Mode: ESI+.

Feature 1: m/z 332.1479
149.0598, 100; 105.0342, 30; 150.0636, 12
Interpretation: C18H18O5, seen as [M+NH4]+; assigned to Diethylene glycol dibenzoate, O=C(OCCOCCOC(=O)c1ccccc1)c1ccccc1. Elutes at 343 s.
Ranked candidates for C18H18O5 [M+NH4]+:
- 0.97 Diethylene glycol dibenzoate, O=C(OCCOCCOC(=O)c1ccccc1)c1ccccc1
- 0.03 other

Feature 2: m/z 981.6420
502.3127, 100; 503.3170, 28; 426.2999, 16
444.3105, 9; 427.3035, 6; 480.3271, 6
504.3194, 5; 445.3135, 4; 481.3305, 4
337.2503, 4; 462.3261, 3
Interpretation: Tentative composition C54H90N2NaO12+. Elutes at 291 s.

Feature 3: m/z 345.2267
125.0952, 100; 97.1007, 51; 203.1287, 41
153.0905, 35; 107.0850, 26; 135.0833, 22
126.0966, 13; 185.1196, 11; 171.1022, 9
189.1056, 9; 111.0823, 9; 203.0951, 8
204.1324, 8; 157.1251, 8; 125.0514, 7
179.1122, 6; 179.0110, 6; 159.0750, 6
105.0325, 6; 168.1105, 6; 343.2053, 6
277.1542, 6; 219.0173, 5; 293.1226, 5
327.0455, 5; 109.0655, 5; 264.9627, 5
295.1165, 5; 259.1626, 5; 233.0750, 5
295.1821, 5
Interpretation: Main product ions: 203.1287 C10H19O4+, 125.0952 C8H13O+, 97.1007 C7H13+. Likely formula C18H32O6 ([M+H]+, ion C18H33O6+). Elutes at 341 s.

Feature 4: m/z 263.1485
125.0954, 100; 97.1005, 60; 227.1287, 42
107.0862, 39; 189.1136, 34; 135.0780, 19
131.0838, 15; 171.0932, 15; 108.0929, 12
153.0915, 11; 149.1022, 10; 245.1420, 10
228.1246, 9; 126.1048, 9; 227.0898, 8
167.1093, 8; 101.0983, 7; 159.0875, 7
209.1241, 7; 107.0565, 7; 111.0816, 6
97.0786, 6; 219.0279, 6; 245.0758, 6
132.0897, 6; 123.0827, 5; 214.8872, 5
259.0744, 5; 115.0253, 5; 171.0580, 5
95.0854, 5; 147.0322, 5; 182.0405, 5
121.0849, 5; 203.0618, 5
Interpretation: Assigned ions: 227.1287 C12H19O4+, 125.0954 C8H13O+, 107.0862 C8H11+, 97.1005 C7H13+. Likely formula C12H22O6 ([M+H]+, ion C12H23O6+). Elutes at 202 s.

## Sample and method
Source given for the study: animalia
Acquired on: maXis
Preparation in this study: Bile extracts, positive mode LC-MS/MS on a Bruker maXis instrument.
Method: positive mode LC-MS/MS, maXis
Material: bile
Dataset: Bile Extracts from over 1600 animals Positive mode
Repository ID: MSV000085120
